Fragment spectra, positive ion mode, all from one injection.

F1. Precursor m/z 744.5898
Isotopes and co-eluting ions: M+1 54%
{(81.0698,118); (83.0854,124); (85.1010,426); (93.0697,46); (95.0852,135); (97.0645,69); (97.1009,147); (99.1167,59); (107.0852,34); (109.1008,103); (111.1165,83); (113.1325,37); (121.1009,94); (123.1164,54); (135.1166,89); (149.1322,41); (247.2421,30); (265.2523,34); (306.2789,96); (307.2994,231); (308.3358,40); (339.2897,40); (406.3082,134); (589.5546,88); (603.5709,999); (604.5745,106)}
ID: Fragment formulas: 603.5709 C40H75O3+, 307.2994 C21H39O+, 97.1009 C7H13+, 85.1010 C6H13+. Tentative composition C42H83NO7P+. Elutes at 991 s. Energy setting: 30.

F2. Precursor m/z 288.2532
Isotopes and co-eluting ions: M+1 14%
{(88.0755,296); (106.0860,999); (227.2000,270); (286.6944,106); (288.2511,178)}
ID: Fragments: 227.2000 C14H27O2+, 106.0860 C4H12NO2+, 88.0755 C4H10NO+. [M+H]+ of C16H33NO3: Lauryl diethanolamide, CCCCCCCCCCCC(=O)N(CCO)CCO, or an isomer much like it. Likely class: Fatty Acyls. (p = 0.99). Elutes at 992 s. Energy setting: 30.
Possible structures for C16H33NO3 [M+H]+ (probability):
Lauryl diethanolamide, CCCCCCCCCCCC(=O)N(CCO)CCO (0.16)
something else (0.84)

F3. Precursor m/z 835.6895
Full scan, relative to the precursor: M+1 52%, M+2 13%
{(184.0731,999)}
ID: Composition C46H96N2O8P+; not identified further. (p = 0.99). Elutes at 988 s. Energy setting: 30.

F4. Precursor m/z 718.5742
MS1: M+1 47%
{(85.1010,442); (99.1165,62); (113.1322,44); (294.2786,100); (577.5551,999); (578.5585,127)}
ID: Fragments: 577.5551 C38H73O3+, 85.1010 C6H13+. Composition C40H81NO7P+; not identified further. Likely class: Glycerophospholipids. (p = 0.99). Elutes at 990 s. Energy setting: 30.

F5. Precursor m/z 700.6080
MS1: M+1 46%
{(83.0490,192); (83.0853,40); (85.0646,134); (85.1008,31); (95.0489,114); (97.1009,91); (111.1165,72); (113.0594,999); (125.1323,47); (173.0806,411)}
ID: Main product ions: 173.0806 C8H13O4+, 113.0594 C6H9O2+, 97.1009 C7H13+, 95.0489 C6H7O+, 85.0646 C5H9O+, 83.0490 C5H7O+. Composition C41H82NO7+; not identified further. (p = 0.95). Elutes at 994 s. Energy setting: 30.

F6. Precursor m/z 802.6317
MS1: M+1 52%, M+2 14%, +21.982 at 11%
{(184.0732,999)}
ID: Lipid PC 37:1 (C45H88NO8P, [M+H]+); chains and positions are not fixed. (p = 1.00). Elutes at 990 s. Energy setting: 30.

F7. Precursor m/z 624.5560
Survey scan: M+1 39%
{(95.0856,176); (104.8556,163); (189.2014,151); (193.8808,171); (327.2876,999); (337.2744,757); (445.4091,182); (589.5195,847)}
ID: Peaks explained: 589.5195 C38H69O4+, 95.0856 C7H11+. Level 3: DG 17:0_18:2 | C38H70O5 | [M+NH4]+. Double-bond positions are not determined. Elutes at 990 s. Energy setting: 30.

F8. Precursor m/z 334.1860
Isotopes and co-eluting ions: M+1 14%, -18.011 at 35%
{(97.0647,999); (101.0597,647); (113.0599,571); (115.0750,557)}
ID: Peaks explained: 115.0750 C6H11O2+, 113.0599 C6H9O2+, 101.0597 C5H9O2+, 97.0647 C6H9O+. Composition C15H28NO7+; not identified further. (p = 0.94). Elutes at 989 s. Energy setting: 30.

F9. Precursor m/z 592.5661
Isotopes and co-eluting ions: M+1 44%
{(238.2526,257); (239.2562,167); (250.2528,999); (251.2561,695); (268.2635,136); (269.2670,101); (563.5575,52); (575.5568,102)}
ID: Fragments: 250.2528 C17H32N+, 238.2526 C16H32N+. Ion C38H74NO3+, likely [M+H]+ of C38H73NO3; structure open. Likely class: Sphingolipids. (p = 0.96). Elutes at 993 s. Energy setting: 30.

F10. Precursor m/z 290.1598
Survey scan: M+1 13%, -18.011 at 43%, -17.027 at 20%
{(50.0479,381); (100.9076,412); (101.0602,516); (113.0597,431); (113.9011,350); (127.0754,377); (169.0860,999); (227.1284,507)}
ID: Peaks explained: 169.0860 C9H13O3+, 127.0754 C7H11O2+, 113.0597 C6H9O2+, 101.0602 C5H9O2+. Composition C13H24NO6+; not identified further. (p = 0.95). Elutes at 989 s. Energy setting: 30.

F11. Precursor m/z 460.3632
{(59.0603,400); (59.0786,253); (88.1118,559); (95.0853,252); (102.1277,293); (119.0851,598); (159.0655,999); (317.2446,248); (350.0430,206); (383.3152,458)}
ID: Fragment formulas: 383.3152 C23H43O4+, 159.0655 C7H11O4+, 119.0851 C9H11+, 95.0853 C7H11+. Composition C25H50NO6+; not identified further. Likely class: Glycerolipids. (p = 0.97). Elutes at 990 s. Energy setting: 30.

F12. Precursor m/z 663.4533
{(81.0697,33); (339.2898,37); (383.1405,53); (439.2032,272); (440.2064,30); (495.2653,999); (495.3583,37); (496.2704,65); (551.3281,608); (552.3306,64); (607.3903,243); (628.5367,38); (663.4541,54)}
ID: Fragments: 551.3281 C34H48O4P+, 495.2653 C30H40O4P+, 439.2032 C26H32O4P+. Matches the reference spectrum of Tris(2,4-di-tert-butylphenyl)phosphate. Formula C42H63O4P, ion [M+H]+, structure CC(C)(C)c1ccc(OP(=O)(Oc2ccc(C(C)(C)C)cc2C(C)(C)C)Oc2ccc(C(C)(C)C)cc2C(C)(C)C)c(C(C)(C)C)c1. Regioisomers cannot be ruled out by MS2. Class: Organic acids and derivatives > Organic phosphoric acids and derivatives. Elutes at 989 s. Energy setting: 30.

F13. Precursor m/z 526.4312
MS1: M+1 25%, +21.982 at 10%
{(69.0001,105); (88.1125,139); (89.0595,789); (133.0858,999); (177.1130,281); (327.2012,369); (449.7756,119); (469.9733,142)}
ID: Ion C27H60NO8+, likely [M+NH4]+ of C27H56O8; structure open. Likely class: Organooxygen compounds. (p = 0.96). Elutes at 989 s. Energy setting: 30.
Possible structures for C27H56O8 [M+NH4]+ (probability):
CCCCCCCCCCCCCOCCOCCOCCOCCOCCOCCOCCO (0.19)
CCCCCCCCCCCC(C)OCCOCCOCCOCCOCCOCCOCCO (in silico) (0.10)
something else (0.71)

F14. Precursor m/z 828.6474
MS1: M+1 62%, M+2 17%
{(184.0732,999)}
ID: Tentative composition C47H91NO8P+. Elutes at 988 s. Energy setting: 30.

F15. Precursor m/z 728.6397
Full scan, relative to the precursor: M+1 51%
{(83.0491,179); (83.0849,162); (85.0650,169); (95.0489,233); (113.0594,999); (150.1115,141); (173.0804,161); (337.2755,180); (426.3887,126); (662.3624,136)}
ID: Fragment formulas: 113.0594 C6H9O2+, 95.0489 C6H7O+. Ion C43H86NO7+, likely [M+NH4]+ of C43H82O7; structure open. (p = 0.70). Elutes at 989 s. Energy setting: 30.

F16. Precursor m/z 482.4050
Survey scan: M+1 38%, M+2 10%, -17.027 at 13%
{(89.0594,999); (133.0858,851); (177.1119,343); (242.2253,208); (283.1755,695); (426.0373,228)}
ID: Ion C25H56NO7+, likely [M+NH4]+ of C25H52O7; structure open. Likely class: Organooxygen compounds. (p = 0.92). Elutes at 990 s. Energy setting: 30.
Possible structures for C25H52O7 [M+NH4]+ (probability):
CCCCCCCCCCCCCOCCOCCOCCOCCOCCOCCO (0.28)
CCCCCCCCCCCC(C)OCCOCCOCCOCCOCCOCCO (in silico) (0.06)
something else (0.66)

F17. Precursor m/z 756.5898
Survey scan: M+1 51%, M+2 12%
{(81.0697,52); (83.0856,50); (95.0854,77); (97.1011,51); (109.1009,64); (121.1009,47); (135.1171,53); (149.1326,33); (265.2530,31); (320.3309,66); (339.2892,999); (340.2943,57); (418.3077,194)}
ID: Main product ions: 418.3077 C22H45NO4P+, 339.2892 C21H39O3+, 95.0854 C7H11+. Lipid PE O-38:3 (C43H82NO7P, [M+H]+); chains and positions are not fixed. (p = 0.98). Elutes at 988 s. Energy setting: 30.

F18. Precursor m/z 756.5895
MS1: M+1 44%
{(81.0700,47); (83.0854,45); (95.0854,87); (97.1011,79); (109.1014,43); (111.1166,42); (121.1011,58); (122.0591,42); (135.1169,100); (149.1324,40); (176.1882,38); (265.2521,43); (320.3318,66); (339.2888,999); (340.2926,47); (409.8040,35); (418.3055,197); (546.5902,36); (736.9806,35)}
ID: Fragment formulas: 339.2888 C21H39O3+, 135.1169 C10H15+, 95.0854 C7H11+. Composition C43H83NO7P+; not identified further. Likely class: Glycerophospholipids. (p = 0.99). Elutes at 994 s. Energy setting: 30.

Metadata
Species: Caenorhabditis elegans
MS platform: Thermo Orbitrap ID-X Tribrid
Genotype: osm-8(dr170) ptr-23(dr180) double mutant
Time: day 1 adult
Method: positive mode lipidomics, C18
Material: whole worms (day 1 adults)
Medium: NGM plates with OP50, 51 mM NaCl
Sample: sample source: C.Elegans tissue
Title: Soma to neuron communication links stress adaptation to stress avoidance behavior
